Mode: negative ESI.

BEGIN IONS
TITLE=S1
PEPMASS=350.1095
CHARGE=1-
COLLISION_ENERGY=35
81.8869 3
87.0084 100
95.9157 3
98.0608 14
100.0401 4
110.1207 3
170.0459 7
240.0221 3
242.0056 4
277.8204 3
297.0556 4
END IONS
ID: Likely formula C13H21NO10 ([M-H]-, ion C13H20NO10-). Likely class: Organooxygen compounds. Retention time: 6.9 min.
Ranked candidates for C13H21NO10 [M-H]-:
  N-Acetyl-9-O-acetylneuraminic acid, CC(=O)NC1C(O)CC(O)(C(=O)O)OC1C(O)C(O)COC(C)=O 47%
  7-O-Acetyl-N-acetylneuraminic acid, CC(=O)NC1C(O)CC(O)(C(=O)O)OC1C(OC(C)=O)C(O)CO 10%
  CC(=O)NC(C(O)CC(=O)C(=O)O)C(O)C(O)C(O)COC(C)=O 5%
  CC(=O)NC1C(O)CC(O)(C(=O)O)OC1C(O)C(CO)OC(C)=O 4%
  CC(=O)NC1C(OC(C)=O)CC(O)(C(=O)O)OC1C(O)C(O)CO 3%
  something else 31%
Peaks:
  m/z 87.0084 C3H3O3-
  m/z 98.0608 C5H8NO-
  m/z 170.0459 C7H8NO4- (C6H12O6 lost)

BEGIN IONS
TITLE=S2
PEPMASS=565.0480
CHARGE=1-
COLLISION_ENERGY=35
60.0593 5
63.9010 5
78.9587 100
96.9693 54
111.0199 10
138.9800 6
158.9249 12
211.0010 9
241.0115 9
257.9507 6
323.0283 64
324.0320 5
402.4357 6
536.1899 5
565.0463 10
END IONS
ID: Neutral formula C15H24N2O17P2 ([M-H]-); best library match Uridine diphosphate glucose, SMILES O=c1nc(O)ccn1C1OC(COP(=O)(O)OP(=O)(O)OC2OC(CO)C(O)C(O)C2O)C(O)C1O. Stereochemistry is not determined. Retention time: 7.0 min.
Peaks:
  m/z 78.9587 O3P-
  m/z 96.9693 H2O4P-
  m/z 111.0199 C4H3N2O2-
  m/z 138.9800 C2H4O5P-
  m/z 211.0010 C5H8O7P-
  m/z 241.0115 C6H10O8P-
  m/z 323.0283 C9H12N2O9P-
  m/z 565.0463 C15H23N2O17P2- precursor

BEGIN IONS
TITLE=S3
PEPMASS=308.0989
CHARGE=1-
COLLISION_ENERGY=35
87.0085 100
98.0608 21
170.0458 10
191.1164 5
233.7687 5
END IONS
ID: Composition C11H18NO9-; not identified further. Retention time: 6.9 min.
Peaks:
  m/z 87.0085 C3H3O3-
  m/z 98.0608 C5H8NO-
  m/z 170.0458 C7H8NO4- (C4H10O5 lost)

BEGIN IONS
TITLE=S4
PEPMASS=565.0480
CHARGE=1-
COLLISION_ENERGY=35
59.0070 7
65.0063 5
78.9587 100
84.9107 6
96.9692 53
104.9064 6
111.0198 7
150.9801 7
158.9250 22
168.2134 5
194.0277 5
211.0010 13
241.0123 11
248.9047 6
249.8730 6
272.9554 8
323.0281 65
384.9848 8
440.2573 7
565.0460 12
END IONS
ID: C15H24N2O17P2, seen as [M-H]-. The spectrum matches Uridine diphosphate glucose, C1(O)C(O)C(CO)OC(OP(=O)(O)OP(=O)(O)OCC2OC(n3ccc(O)nc3=O)C(O)C2O)C1O (MSI level 2). Stereochemistry is not determined. Retention time: 7.2 min.
Peaks:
  m/z 78.9587 O3P-
  m/z 96.9692 H2O4P-
  m/z 111.0198 C4H3N2O2-
  m/z 211.0010 C5H8O7P-
  m/z 241.0123 C6H10O8P-
  m/z 323.0281 C9H12N2O9P-
  m/z 565.0460 C15H23N2O17P2- precursor

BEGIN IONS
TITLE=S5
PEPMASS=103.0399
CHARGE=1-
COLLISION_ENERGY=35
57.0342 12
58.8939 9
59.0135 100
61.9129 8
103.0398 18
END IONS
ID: Composition C4H7O3-; not identified further. Retention time: 7.1 min.
Peaks:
  m/z 57.0342 C3H5O- (CH2O2 lost)
  m/z 59.0135 C2H3O2- (C2H4O lost)
  m/z 103.0398 C4H7O3- precursor

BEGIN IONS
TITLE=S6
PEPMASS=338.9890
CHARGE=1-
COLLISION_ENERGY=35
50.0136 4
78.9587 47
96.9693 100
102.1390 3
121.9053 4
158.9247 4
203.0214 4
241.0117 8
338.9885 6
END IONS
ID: Likely formula C6H14O12P2 ([M-H]-, ion C6H13O12P2-). Retention time: 7.1 min.
Ranked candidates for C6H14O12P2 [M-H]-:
  Fosfructose, O=P(O)(O)OCC1OC(O)(COP(=O)(O)O)C(O)C1O 30%
  1,6-di-O-phosphono-fructose, O=C(COP(=O)(O)O)C(O)C(O)C(O)COP(=O)(O)O 14%
  Fructose 2,6-bisphosphate, O=P(O)(O)OCC1OC(CO)(OP(=O)(O)O)C(O)C1O 13%
  something else 43%
Peaks:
  m/z 78.9587 O3P-
  m/z 96.9693 H2O4P-
  m/z 241.0117 C6H10O8P- (H3PO4 lost)
  m/z 338.9885 C6H13O12P2- precursor

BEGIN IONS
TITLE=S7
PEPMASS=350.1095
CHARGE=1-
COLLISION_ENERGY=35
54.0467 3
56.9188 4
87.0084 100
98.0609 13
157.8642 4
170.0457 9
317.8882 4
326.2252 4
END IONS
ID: Likely formula C13H21NO10 ([M-H]-, ion C13H20NO10-). Retention time: 7.1 min.
Ranked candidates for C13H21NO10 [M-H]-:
  N-Acetyl-9-O-acetylneuraminic acid, CC(=O)NC1C(O)CC(O)(C(=O)O)OC1C(O)C(O)COC(C)=O 47%
  7-O-Acetyl-N-acetylneuraminic acid, CC(=O)NC1C(O)CC(O)(C(=O)O)OC1C(OC(C)=O)C(O)CO 10%
  CC(=O)NC(C(O)CC(=O)C(=O)O)C(O)C(O)C(O)COC(C)=O 5%
  CC(=O)NC1C(O)CC(O)(C(=O)O)OC1C(O)C(CO)OC(C)=O 4%
  CC(=O)NC1C(OC(C)=O)CC(O)(C(=O)O)OC1C(O)C(O)CO 3%
  something else 31%
Peaks:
  m/z 87.0084 C3H3O3-
  m/z 98.0609 C5H8NO-
  m/z 170.0457 C7H8NO4- (C6H12O6 lost)

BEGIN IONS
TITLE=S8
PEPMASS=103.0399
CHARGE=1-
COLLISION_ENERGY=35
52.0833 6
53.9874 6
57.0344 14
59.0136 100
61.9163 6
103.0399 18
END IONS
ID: Composition C4H7O3-; not identified further. Retention time: 7.0 min.
Peaks:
  m/z 57.0344 C3H5O- (CH2O2 lost)
  m/z 59.0136 C2H3O2- (C2H4O lost)
  m/z 103.0399 C4H7O3- precursor

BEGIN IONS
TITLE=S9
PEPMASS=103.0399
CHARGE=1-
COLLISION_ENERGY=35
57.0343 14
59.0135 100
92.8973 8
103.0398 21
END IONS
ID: Composition C4H7O3-; not identified further. Retention time: 7.2 min.
Peaks:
  m/z 57.0343 C3H5O- (CH2O2 lost)
  m/z 59.0135 C2H3O2- (C2H4O lost)
  m/z 103.0398 C4H7O3- precursor

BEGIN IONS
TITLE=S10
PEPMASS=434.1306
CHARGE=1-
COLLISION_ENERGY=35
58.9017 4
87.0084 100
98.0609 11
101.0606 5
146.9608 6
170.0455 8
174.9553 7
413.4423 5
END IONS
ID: Tentative composition C17H24NO12-. Retention time: 7.1 min.
Ranked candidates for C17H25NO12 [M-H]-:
  CC(=O)NC1C(O)CC(O)(C(=O)O)OC1C(OC(C)=O)C(COC(C)=O)OC(C)=O 33%
  something else 67%
Peaks:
  m/z 87.0084 C3H3O3-
  m/z 98.0609 C5H8NO-
  m/z 101.0606 C5H9O2-
  m/z 170.0455 C7H8NO4-

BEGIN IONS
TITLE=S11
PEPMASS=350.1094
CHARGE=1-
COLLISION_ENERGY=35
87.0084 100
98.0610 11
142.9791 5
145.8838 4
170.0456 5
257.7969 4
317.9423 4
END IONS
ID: Likely formula C13H21NO10 ([M-H]-, ion C13H20NO10-). Retention time: 7.2 min.
Ranked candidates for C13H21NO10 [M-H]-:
  N-Acetyl-9-O-acetylneuraminic acid, CC(=O)NC1C(O)CC(O)(C(=O)O)OC1C(O)C(O)COC(C)=O 47%
  7-O-Acetyl-N-acetylneuraminic acid, CC(=O)NC1C(O)CC(O)(C(=O)O)OC1C(OC(C)=O)C(O)CO 10%
  CC(=O)NC(C(O)CC(=O)C(=O)O)C(O)C(O)C(O)COC(C)=O 5%
  CC(=O)NC1C(O)CC(O)(C(=O)O)OC1C(O)C(CO)OC(C)=O 4%
  CC(=O)NC1C(OC(C)=O)CC(O)(C(=O)O)OC1C(O)C(O)CO 3%
  something else 31%
Peaks:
  m/z 87.0084 C3H3O3-
  m/z 98.0610 C5H8NO-
  m/z 170.0456 C7H8NO4- (C6H12O6 lost)

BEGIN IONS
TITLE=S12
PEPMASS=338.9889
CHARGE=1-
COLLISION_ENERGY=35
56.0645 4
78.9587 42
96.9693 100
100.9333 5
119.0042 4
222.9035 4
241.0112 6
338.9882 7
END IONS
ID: Likely formula C6H14O12P2 ([M-H]-, ion C6H13O12P2-). Retention time: 7.2 min.
Ranked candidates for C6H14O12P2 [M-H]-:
  Fosfructose, O=P(O)(O)OCC1OC(O)(COP(=O)(O)O)C(O)C1O 30%
  1,6-di-O-phosphono-fructose, O=C(COP(=O)(O)O)C(O)C(O)C(O)COP(=O)(O)O 14%
  Fructose 2,6-bisphosphate, O=P(O)(O)OCC1OC(CO)(OP(=O)(O)O)C(O)C1O 13%
  something else 43%
Peaks:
  m/z 78.9587 O3P-
  m/z 96.9693 H2O4P-
  m/z 222.9035 HO10P2- (C6H12O2 lost)
  m/z 241.0112 C6H10O8P- (H3PO4 lost)
  m/z 338.9882 C6H13O12P2- precursor

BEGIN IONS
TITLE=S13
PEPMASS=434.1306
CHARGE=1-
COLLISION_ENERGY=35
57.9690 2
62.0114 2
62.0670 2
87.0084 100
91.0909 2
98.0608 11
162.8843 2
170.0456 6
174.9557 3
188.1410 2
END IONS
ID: Tentative composition C17H24NO12-. Retention time: 7.0 min.
Ranked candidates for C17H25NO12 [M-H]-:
  CC(=O)NC1C(O)CC(O)(C(=O)O)OC1C(OC(C)=O)C(COC(C)=O)OC(C)=O 33%
  something else 67%
Peaks:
  m/z 87.0084 C3H3O3-
  m/z 98.0608 C5H8NO-
  m/z 170.0456 C7H8NO4-

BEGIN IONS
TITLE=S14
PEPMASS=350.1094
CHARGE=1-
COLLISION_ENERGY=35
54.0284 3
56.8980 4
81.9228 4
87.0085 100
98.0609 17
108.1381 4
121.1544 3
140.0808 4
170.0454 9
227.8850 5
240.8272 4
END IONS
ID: Likely formula C13H21NO10 ([M-H]-, ion C13H20NO10-). Retention time: 7.0 min.
Ranked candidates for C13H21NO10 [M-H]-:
  N-Acetyl-9-O-acetylneuraminic acid, CC(=O)NC1C(O)CC(O)(C(=O)O)OC1C(O)C(O)COC(C)=O 49%
  7-O-Acetyl-N-acetylneuraminic acid, CC(=O)NC1C(O)CC(O)(C(=O)O)OC1C(OC(C)=O)C(O)CO 11%
  CC(=O)NC1C(OC(C)=O)CC(O)(C(=O)O)OC1C(O)C(O)CO 6%
  CC(=O)NC1C(O)CC(O)(C(=O)O)OC1C(O)C(CO)OC(C)=O 4%
  something else 30%
Peaks:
  m/z 87.0085 C3H3O3-
  m/z 98.0609 C5H8NO-
  m/z 170.0454 C7H8NO4- (C6H12O6 lost)

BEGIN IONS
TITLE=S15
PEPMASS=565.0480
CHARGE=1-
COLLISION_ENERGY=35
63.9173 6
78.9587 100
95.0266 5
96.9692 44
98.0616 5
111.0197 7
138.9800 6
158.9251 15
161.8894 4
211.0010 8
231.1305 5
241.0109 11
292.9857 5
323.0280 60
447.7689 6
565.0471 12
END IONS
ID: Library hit: Uridine diphosphate glucose; C15H24N2O17P2; [M-H]-; C1(O)C(O)C(CO)OC(OP(=O)(O)OP(=O)(O)OCC2OC(n3ccc(O)nc3=O)C(O)C2O)C1O. Isomers are not excluded. Retention time: 7.1 min.
Peaks:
  m/z 78.9587 O3P-
  m/z 96.9692 H2O4P-
  m/z 111.0197 C4H3N2O2-
  m/z 138.9800 C2H4O5P-
  m/z 211.0010 C5H8O7P-
  m/z 241.0109 C6H10O8P-
  m/z 323.0280 C9H12N2O9P-
  m/z 565.0471 C15H23N2O17P2- precursor

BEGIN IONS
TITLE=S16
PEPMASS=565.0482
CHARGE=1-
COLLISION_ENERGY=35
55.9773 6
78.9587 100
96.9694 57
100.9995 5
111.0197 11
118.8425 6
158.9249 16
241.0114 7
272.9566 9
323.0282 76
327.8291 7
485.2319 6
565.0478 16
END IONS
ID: Neutral formula C15H24N2O17P2 ([M-H]-); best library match Uridine diphosphate glucose, SMILES O=c1nc(O)ccn1C1OC(COP(=O)(O)OP(=O)(O)OC2OC(CO)C(O)C(O)C2O)C(O)C1O. No standard was run, so an isomer is possible. Retention time: 6.9 min.
Peaks:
  m/z 78.9587 O3P-
  m/z 96.9694 H2O4P-
  m/z 111.0197 C4H3N2O2-
  m/z 241.0114 C6H10O8P-
  m/z 272.9566 C5H7O9P2-
  m/z 323.0282 C9H12N2O9P-
  m/z 565.0478 C15H23N2O17P2- precursor

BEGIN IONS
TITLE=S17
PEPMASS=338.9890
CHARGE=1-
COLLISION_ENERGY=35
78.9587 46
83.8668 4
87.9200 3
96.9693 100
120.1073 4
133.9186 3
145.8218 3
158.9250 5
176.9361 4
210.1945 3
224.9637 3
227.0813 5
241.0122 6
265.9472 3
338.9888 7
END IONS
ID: Likely formula C6H14O12P2 ([M-H]-, ion C6H13O12P2-). Retention time: 6.9 min.
Ranked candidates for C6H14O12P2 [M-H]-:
  Fosfructose, O=P(O)(O)OCC1OC(O)(COP(=O)(O)O)C(O)C1O 30%
  1,6-di-O-phosphono-fructose, O=C(COP(=O)(O)O)C(O)C(O)C(O)COP(=O)(O)O 14%
  Fructose 2,6-bisphosphate, O=P(O)(O)OCC1OC(CO)(OP(=O)(O)O)C(O)C1O 13%
  something else 43%
Peaks:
  m/z 78.9587 O3P-
  m/z 96.9693 H2O4P-
  m/z 241.0122 C6H10O8P- (H3PO4 lost)
  m/z 338.9888 C6H13O12P2- precursor

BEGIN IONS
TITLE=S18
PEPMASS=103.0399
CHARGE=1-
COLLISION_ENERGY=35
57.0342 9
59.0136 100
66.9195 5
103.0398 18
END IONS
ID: Composition C4H7O3-; not identified further. Retention time: 7.0 min.
Peaks:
  m/z 57.0342 C3H5O- (CH2O2 lost)
  m/z 59.0136 C2H3O2- (C2H4O lost)
  m/z 103.0398 C4H7O3- precursor

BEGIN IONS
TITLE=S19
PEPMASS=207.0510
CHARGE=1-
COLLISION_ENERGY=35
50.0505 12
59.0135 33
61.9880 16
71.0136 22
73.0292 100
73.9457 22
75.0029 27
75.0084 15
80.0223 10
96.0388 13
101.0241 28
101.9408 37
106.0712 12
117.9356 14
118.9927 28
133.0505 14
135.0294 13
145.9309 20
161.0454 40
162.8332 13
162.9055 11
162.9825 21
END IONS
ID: Composition C7H11O7-; not identified further. Retention time: 7.1 min.
Peaks:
  m/z 59.0135 C2H3O2- (C5H8O5 lost)
  m/z 71.0136 C3H3O2- (C4H8O5 lost)
  m/z 73.0292 C3H5O2- (C4H6O5 lost)
  m/z 75.0084 C2H3O3- (C5H8O4 lost)
  m/z 101.0241 C4H5O3- (C3H6O4 lost)
  m/z 133.0505 C5H9O4- (C2H2O3 lost)
  m/z 135.0294 C4H7O5- (C3H4O2 lost)
  m/z 161.0454 C6H9O5- (CH2O2 lost)

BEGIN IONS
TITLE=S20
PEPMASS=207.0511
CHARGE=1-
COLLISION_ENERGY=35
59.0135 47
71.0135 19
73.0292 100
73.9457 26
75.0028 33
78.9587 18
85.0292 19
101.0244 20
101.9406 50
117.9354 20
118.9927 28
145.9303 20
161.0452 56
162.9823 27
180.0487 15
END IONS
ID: Composition C7H11O7-; not identified further. Retention time: 6.9 min.
Peaks:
  m/z 59.0135 C2H3O2- (C5H8O5 lost)
  m/z 71.0135 C3H3O2- (C4H8O5 lost)
  m/z 73.0292 C3H5O2- (C4H6O5 lost)
  m/z 85.0292 C4H5O2- (C3H6O5 lost)
  m/z 101.0244 C4H5O3- (C3H6O4 lost)
  m/z 161.0452 C6H9O5- (CH2O2 lost)

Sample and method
Sample origin: Homo sapiens
Instrument: Thermo Fusion Tribrid Orbitrap
Preparation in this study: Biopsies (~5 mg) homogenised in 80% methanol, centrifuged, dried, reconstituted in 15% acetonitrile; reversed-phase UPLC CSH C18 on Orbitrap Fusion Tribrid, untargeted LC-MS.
This injection: material: colon biopsy; clinical group: non-IBD control; treatment: none (non-IBD control); factor: Control; chromatography: Reversed phase; ACQUITY UPLC CSH C18 (100 x 1 mm, 1.7 um)
Dataset: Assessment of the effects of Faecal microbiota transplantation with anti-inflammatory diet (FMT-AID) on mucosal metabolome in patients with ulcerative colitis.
